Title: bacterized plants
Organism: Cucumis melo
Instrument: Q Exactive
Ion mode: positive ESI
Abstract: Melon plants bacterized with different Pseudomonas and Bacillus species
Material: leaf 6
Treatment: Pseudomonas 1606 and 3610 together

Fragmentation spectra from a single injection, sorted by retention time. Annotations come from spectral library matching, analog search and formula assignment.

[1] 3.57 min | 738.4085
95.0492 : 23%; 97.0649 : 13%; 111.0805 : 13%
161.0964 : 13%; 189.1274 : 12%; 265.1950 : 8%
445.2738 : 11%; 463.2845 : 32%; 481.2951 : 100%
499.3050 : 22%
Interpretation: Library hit: Cucurbitacin B 2-O-beta-D-glucoside; C38H56O13; [M+NH4]+; C1(C)(C)C(=O)C(OC2OC(CO)C(O)C(O)C2O)CC2C1=CCC1C2(C)C(=O)CC2(C)C(C(C)(O)C(=O)C=CC(C)(C)OC(C)=O)C(O)CC12C. Stereochemistry is not determined. Belongs to Lipids and lipid-like molecules > Steroids and steroid derivatives.
Annotated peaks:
- 481.2951 C30H41O5+
- 265.1950 C20H25+
- 189.1274 C13H17O+
- 161.0964 C11H13O+
- 111.0805 C7H11O+
- 97.0649 C6H9O+
- 95.0492 C6H7O+

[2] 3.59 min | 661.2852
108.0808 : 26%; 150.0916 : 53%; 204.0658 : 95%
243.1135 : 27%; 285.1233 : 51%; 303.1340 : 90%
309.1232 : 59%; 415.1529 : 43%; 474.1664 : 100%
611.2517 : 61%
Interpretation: Ion C35H41N4O9+, likely [M+H]+ of C35H40N4O9; structure open. Likely class: Tetrapyrroles and derivatives. Confidence 0.99.
Ranked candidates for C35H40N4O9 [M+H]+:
- CCc1c(Cc2[nH]c3c(c2C)C(=O)C(C(=O)OC)C3c2[nH]c(C=C3NC(=O)C(C(O)CO)=C3C)c(C)c2CCC(=O)O)[nH]c(C=O)c1C (in silico) (20%)
- other (80%)
Annotated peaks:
- 611.2517 C34H35N4O7+ (CH6O2 lost)
- 474.1664 C26H24N3O6+
- 309.1232 C18H17N2O3+
- 303.1340 C16H19N2O4+
- 285.1233 C16H17N2O3+
- 243.1135 C14H15N2O2+
- 204.0658 C11H10NO3+
- 150.0916 C9H12NO+
- 108.0808 C7H10N+

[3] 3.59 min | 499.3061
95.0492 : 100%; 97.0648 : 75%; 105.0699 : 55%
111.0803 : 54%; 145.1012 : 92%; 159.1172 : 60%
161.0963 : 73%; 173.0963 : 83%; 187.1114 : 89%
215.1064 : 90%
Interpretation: Best ion formula, uncertain: C30H43O6+. This ion alone may not settle the call. Confidence 0.88.
Annotated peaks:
- 215.1064 C14H15O2+
- 187.1114 C13H15O+
- 173.0963 C12H13O+
- 161.0963 C11H13O+
- 159.1172 C12H15+
- 145.1012 C11H13+
- 111.0803 C7H11O+
- 105.0699 C8H9+
- 97.0648 C6H9O+
- 95.0492 C6H7O+

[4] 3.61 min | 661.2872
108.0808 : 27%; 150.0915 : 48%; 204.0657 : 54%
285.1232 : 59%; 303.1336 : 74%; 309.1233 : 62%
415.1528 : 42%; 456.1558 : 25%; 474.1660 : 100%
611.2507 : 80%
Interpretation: Ion C35H41N4O9+, likely [M+H]+ of C35H40N4O9; structure open. Likely class: Tetrapyrroles and derivatives. Confidence 0.99.
Ranked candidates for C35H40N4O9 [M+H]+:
- CCc1c(Cc2[nH]c3c(c2C)C(=O)C(C(=O)OC)C3c2[nH]c(C=C3NC(=O)C(C(O)CO)=C3C)c(C)c2CCC(=O)O)[nH]c(C=O)c1C (in silico) (20%)
- other (80%)
Annotated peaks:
- 611.2507 C34H35N4O7+ (CH6O2 lost)
- 474.1660 C26H24N3O6+
- 456.1558 C26H22N3O5+
- 309.1233 C18H17N2O3+
- 303.1336 C16H19N2O4+
- 285.1232 C16H17N2O3+
- 204.0657 C11H10NO3+
- 150.0915 C9H12NO+
- 108.0808 C7H10N+

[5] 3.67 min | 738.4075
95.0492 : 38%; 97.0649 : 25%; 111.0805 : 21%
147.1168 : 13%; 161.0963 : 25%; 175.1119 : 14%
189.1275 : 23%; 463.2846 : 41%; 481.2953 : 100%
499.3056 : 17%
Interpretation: [M+NH4]+ of Cucurbitacin B 2-O-beta-D-glucoside (C38H56O13); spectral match. C(C)(=O)OC(C)(C)C=CC(=O)C(C)(O)C1C(O)CC2(C)C3CC=C4C(CC(OC5OC(CO)C(O)C(O)C5O)C(=O)C4(C)C)C3(C)C(=O)CC12C Regioisomers cannot be ruled out by MS2. Compound class: Lipids and lipid-like molecules / Steroids and steroid derivatives.
Annotated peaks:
- 481.2953 C30H41O5+
- 189.1275 C13H17O+
- 175.1119 C12H15O+
- 161.0963 C11H13O+
- 147.1168 C11H15+
- 111.0805 C7H11O+
- 97.0649 C6H9O+
- 95.0492 C6H7O+
